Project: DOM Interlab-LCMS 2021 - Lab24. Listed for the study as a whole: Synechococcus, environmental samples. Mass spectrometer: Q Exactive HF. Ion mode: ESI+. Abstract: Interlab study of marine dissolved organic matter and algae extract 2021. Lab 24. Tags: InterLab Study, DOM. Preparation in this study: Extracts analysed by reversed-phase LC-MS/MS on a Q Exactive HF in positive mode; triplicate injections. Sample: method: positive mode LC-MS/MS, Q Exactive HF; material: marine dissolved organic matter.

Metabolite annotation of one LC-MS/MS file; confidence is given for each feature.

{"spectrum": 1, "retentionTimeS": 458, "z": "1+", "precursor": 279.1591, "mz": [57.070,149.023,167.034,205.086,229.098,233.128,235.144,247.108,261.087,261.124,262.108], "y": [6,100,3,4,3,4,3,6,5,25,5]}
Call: Likely formula C16H22O4 ([M+H]+, ion C16H23O4+). Estimated probability 0.98.
Peak formulas, by exact mass: m/z 57.070 C4H9+; m/z 149.023 C8H5O3+ loss of C8H18O
Ranked candidates for C16H22O4 [M+H]+: 32% Dibutyl phthalate, CCCCOC(=O)c1ccccc1C(=O)OCCCC; 6% Octyl hydrogen phthalate, CCCCCCCCOC(=O)c1ccccc1C(=O)O; 6% Diisobutyl phthalate, CC(C)COC(=O)c1ccccc1C(=O)OCC(C)C; 4% Butyl isobutyl phthalate, CCCCOC(=O)c1ccccc1C(=O)OCC(C)C; 52% something else

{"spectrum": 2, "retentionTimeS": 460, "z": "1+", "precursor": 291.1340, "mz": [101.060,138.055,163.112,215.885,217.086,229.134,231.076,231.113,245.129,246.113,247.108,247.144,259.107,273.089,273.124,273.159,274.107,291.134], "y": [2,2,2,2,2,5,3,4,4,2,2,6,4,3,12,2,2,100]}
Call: Ion formula C15H19N2O4+; adduct and structure open. Estimated probability 0.98.
Peak formulas, by exact mass: m/z 101.060 C5H9O2+ loss of C10H10N2O2; m/z 138.055 C7H8NO2+ loss of C8H11NO2; m/z 163.112 C11H15O+ loss of C4H4N2O3; m/z 217.086 C13H13O3+ loss of C2H6N2O; m/z 229.134 C14H17N2O+ loss of CH2O3; m/z 231.076 C12H11N2O3+ loss of C3H8O; m/z 231.113 C13H15N2O2+ loss of C2H4O2; m/z 245.129 C14H17N2O2+ loss of CH2O2; m/z 246.113 C14H16NO3+ loss of CH3NO; m/z 247.108 C13H15N2O3+ loss of C2H4O; m/z 247.144 C14H19N2O2+ loss of CO2; m/z 259.107 C14H15N2O3+ loss of CH4O; m/z 273.124 C15H17N2O3+ loss of H2O; m/z 274.107 C15H16NO4+ loss of NH3; m/z 291.134 precursor

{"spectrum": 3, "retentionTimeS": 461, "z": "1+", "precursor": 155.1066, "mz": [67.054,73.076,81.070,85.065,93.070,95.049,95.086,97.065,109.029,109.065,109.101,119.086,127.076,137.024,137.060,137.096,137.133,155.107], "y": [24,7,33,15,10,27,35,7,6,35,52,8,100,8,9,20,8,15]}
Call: Likely formula C9H14O2 ([M+H]+, ion C9H15O2+). Estimated probability 0.87.
Peak formulas, by exact mass: m/z 67.054 C5H7+ loss of C4H8O2; m/z 81.070 C6H9+ loss of C3H6O2; m/z 85.065 C5H9O+ loss of C4H6O; m/z 93.070 C7H9+ loss of C2H6O2; m/z 95.049 C6H7O+ loss of C3H8O; m/z 95.086 C7H11+ loss of C2H4O2; m/z 97.065 C6H9O+ loss of C3H6O; m/z 109.065 C7H9O+ loss of C2H6O; m/z 109.101 C8H13+ loss of CH2O2; m/z 119.086 C9H11+ loss of 2 H2O; m/z 127.076 C7H11O2+ loss of C2H4; m/z 137.096 C9H13O+ loss of H2O; m/z 155.107 precursor

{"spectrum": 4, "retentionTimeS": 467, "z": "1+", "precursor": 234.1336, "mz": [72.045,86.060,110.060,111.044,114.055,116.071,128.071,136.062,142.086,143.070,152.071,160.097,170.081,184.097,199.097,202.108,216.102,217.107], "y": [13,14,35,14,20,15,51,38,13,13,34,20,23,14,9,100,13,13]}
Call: Likely formula C10H19NO5 ([M+H]+, ion C10H20NO5+). Estimated probability 0.95.
Peak formulas, by exact mass: m/z 72.045 C3H6NO+ loss of C7H14O4; m/z 86.060 C4H8NO+ loss of C6H12O4; m/z 110.060 C6H8NO+ loss of C4H12O4; m/z 111.044 C6H7O2+ loss of C4H13NO3; m/z 114.055 C5H8NO2+ loss of C5H12O3; m/z 116.071 C5H10NO2+ loss of C5H10O3; m/z 128.071 C6H10NO2+ loss of C4H10O3; m/z 142.086 C7H12NO2+ loss of C3H8O3; m/z 143.070 C7H11O3+ loss of C3H9NO2; m/z 152.071 C8H10NO2+ loss of C2H10O3; m/z 160.097 C7H14NO3+ loss of C3H6O2; m/z 170.081 C8H12NO3+ loss of C2H8O2; m/z 184.097 C9H14NO3+ loss of CH6O2; m/z 199.097 C10H15O4+ loss of H2O + NH3; m/z 202.108 C9H16NO4+ loss of CH4O; m/z 217.107 C10H17O5+ loss of NH3

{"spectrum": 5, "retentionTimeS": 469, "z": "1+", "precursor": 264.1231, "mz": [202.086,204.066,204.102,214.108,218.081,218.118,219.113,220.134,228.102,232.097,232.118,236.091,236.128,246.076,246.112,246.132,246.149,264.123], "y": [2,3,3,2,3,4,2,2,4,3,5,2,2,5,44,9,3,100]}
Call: Ion formula C14H18NO4+; adduct and structure open. Estimated probability 1.00.
Peak formulas, by exact mass: m/z 202.086 C12H12NO2+ loss of C2H6O2; m/z 204.066 C11H10NO3+ loss of C3H8O; m/z 204.102 C12H14NO2+ loss of C2H4O2; m/z 214.108 C10H16NO4+ loss of C4H2; m/z 218.081 C12H12NO3+ loss of C2H6O; m/z 218.118 C13H16NO2+ loss of CH2O2; m/z 220.134 C13H18NO2+ loss of CO2; m/z 228.102 C14H14NO2+ loss of 2 H2O; m/z 232.097 C13H14NO3+ loss of CH4O; m/z 236.091 C12H14NO4+ loss of C2H4; m/z 236.128 C13H18NO3+ loss of CO; m/z 246.112 C14H16NO3+ loss of H2O; m/z 264.123 precursor

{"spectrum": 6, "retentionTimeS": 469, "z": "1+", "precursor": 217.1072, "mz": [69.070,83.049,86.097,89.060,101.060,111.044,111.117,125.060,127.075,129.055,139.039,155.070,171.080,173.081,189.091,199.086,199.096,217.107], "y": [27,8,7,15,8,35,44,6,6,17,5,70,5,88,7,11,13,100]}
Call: Ion formula probably C10H17O5+. Estimated probability 0.82.
Peak formulas, by exact mass: m/z 69.070 C5H9+ loss of C5H8O5; m/z 83.049 C5H7O+ loss of C5H10O4; m/z 89.060 C4H9O2+ loss of C6H8O3; m/z 101.060 C5H9O2+ loss of C5H8O3; m/z 111.044 C6H7O2+ loss of C4H10O3; m/z 111.117 C8H15+ loss of C2H2O5; m/z 125.060 C7H9O2+ loss of C3H8O3; m/z 127.075 C7H11O2+ loss of C3H6O3; m/z 129.055 C6H9O3+ loss of C4H8O2; m/z 139.039 C7H7O3+ loss of C3H10O2; m/z 155.070 C8H11O3+ loss of C2H6O2; m/z 173.081 C8H13O4+ loss of C2H4O; m/z 199.096 C10H15O4+ loss of H2O; m/z 217.107 precursor

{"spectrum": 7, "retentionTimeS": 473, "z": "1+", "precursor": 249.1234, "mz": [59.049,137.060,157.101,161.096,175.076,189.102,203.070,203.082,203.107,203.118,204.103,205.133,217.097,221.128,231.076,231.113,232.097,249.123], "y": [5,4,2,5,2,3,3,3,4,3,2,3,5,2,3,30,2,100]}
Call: Ion formula C13H17N2O3+; adduct and structure open. Estimated probability 0.95.
Peak formulas, by exact mass: m/z 59.049 C3H7O+ loss of C10H10N2O2; m/z 137.060 C8H9O2+ loss of C5H8N2O; m/z 157.101 C12H13+ loss of CH4N2O3; m/z 161.096 C11H13O+ loss of C2H4N2O2; m/z 175.076 C11H11O2+ loss of C2H6N2O; m/z 189.102 C11H13N2O+ loss of C2H4O2; m/z 203.070 C12H11O3+ loss of CH6N2; m/z 203.082 C11H11N2O2+ loss of C2H6O; m/z 203.118 C12H15N2O+ loss of CH2O2; m/z 204.103 C12H14NO2+ loss of CH3NO; m/z 205.133 C12H17N2O+ loss of CO2; m/z 217.097 C12H13N2O2+ loss of CH4O; m/z 221.128 C12H17N2O2+ loss of CO; m/z 231.113 C13H15N2O2+ loss of H2O; m/z 232.097 C13H14NO3+ loss of NH3; m/z 249.123 precursor

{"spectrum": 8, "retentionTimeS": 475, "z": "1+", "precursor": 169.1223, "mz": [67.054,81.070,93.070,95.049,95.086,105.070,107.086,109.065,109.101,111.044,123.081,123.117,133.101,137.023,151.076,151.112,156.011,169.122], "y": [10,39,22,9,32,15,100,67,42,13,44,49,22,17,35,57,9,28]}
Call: Ion formula C10H17O2+; adduct and structure open. Estimated probability 1.00.
Peak formulas, by exact mass: m/z 67.054 C5H7+ loss of C5H10O2; m/z 81.070 C6H9+ loss of C4H8O2; m/z 93.070 C7H9+ loss of C3H8O2; m/z 95.049 C6H7O+ loss of C4H10O; m/z 95.086 C7H11+ loss of C3H6O2; m/z 105.070 C8H9+ loss of C2H8O2; m/z 107.086 C8H11+ loss of C2H6O2; m/z 109.065 C7H9O+ loss of C3H8O; m/z 109.101 C8H13+ loss of C2H4O2; m/z 111.044 C6H7O2+ loss of C4H10; m/z 123.081 C8H11O+ loss of C2H6O; m/z 123.117 C9H15+ loss of CH2O2; m/z 133.101 C10H13+ loss of 2 H2O; m/z 151.112 C10H15O+ loss of H2O; m/z 169.122 precursor

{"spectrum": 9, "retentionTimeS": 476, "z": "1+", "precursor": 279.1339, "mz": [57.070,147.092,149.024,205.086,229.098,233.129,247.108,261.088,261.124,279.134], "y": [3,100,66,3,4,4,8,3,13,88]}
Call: Ion formula probably C14H19N2O4+. This ion alone may not settle the call. Estimated probability 0.83.
Peak formulas, by exact mass: m/z 147.092 C9H11N2+ loss of C5H8O4; m/z 149.024 C8H5O3+ loss of C6H14N2O; m/z 229.098 C13H13N2O2+ loss of CH6O2; m/z 247.108 C13H15N2O3+ loss of CH4O; m/z 261.124 C14H17N2O3+ loss of H2O; m/z 279.134 precursor

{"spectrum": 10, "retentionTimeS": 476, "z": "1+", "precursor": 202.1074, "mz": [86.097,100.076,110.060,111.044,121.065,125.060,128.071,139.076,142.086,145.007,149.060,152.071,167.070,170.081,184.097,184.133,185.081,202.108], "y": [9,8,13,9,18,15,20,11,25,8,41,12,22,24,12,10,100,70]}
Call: Ion formula C9H16NO4+; adduct and structure open. Estimated probability 0.97.
Peak formulas, by exact mass: m/z 86.097 C5H12N+ loss of C4H4O4; m/z 100.076 C5H10NO+ loss of C4H6O3; m/z 110.060 C6H8NO+ loss of C3H8O3; m/z 111.044 C6H7O2+ loss of C3H9NO2; m/z 121.065 C8H9O+ loss of CH7NO3; m/z 125.060 C7H9O2+ loss of C2H7NO2; m/z 128.071 C6H10NO2+ loss of C3H6O2; m/z 139.076 C8H11O2+ loss of CH5NO2; m/z 142.086 C7H12NO2+ loss of C2H4O2; m/z 149.060 C9H9O2+ loss of 2 H2O + NH3; m/z 152.071 C8H10NO2+ loss of CH6O2; m/z 167.070 C9H11O3+ loss of H2O + NH3; m/z 170.081 C8H12NO3+ loss of CH4O; m/z 184.097 C9H14NO3+ loss of H2O; m/z 185.081 C9H13O4+ loss of NH3; m/z 202.108 precursor

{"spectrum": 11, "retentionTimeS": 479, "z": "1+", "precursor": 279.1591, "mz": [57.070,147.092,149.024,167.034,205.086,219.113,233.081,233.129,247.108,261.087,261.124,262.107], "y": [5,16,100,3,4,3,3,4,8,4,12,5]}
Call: Likely formula C16H22O4 ([M+H]+, ion C16H23O4+). Estimated probability 0.99.
Peak formulas, by exact mass: m/z 57.070 C4H9+; m/z 149.024 C8H5O3+ loss of C8H18O
Ranked candidates for C16H22O4 [M+H]+: 32% Dibutyl phthalate, CCCCOC(=O)c1ccccc1C(=O)OCCCC; 7% Octyl hydrogen phthalate, CCCCCCCCOC(=O)c1ccccc1C(=O)O; 5% Diisobutyl phthalate, CC(C)COC(=O)c1ccccc1C(=O)OCC(C)C; 5% Butyl isobutyl phthalate, CCCCOC(=O)c1ccccc1C(=O)OCC(C)C; 51% something else

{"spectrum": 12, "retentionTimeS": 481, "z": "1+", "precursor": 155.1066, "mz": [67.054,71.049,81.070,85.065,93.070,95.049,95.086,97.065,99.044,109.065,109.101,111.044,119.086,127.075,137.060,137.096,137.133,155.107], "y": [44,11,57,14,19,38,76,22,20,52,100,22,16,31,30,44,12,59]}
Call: Likely formula C9H14O2 ([M+H]+, ion C9H15O2+). Estimated probability 0.82.
Peak formulas, by exact mass: m/z 67.054 C5H7+ loss of C4H8O2; m/z 71.049 C4H7O+ loss of C5H8O; m/z 81.070 C6H9+ loss of C3H6O2; m/z 85.065 C5H9O+ loss of C4H6O; m/z 93.070 C7H9+ loss of C2H6O2; m/z 95.049 C6H7O+ loss of C3H8O; m/z 95.086 C7H11+ loss of C2H4O2; m/z 97.065 C6H9O+ loss of C3H6O; m/z 99.044 C5H7O2+ loss of C4H8; m/z 109.065 C7H9O+ loss of C2H6O; m/z 109.101 C8H13+ loss of CH2O2; m/z 111.044 C6H7O2+ loss of C3H8; m/z 119.086 C9H11+ loss of 2 H2O; m/z 127.075 C7H11O2+ loss of C2H4; m/z 137.096 C9H13O+ loss of H2O; m/z 155.107 precursor
Ranked candidates for C9H14O2 [M+H]+: 18% 5-pent-1-enyloxolan-2-one, CCCC=CC1CCC(=O)O1; 82% something else
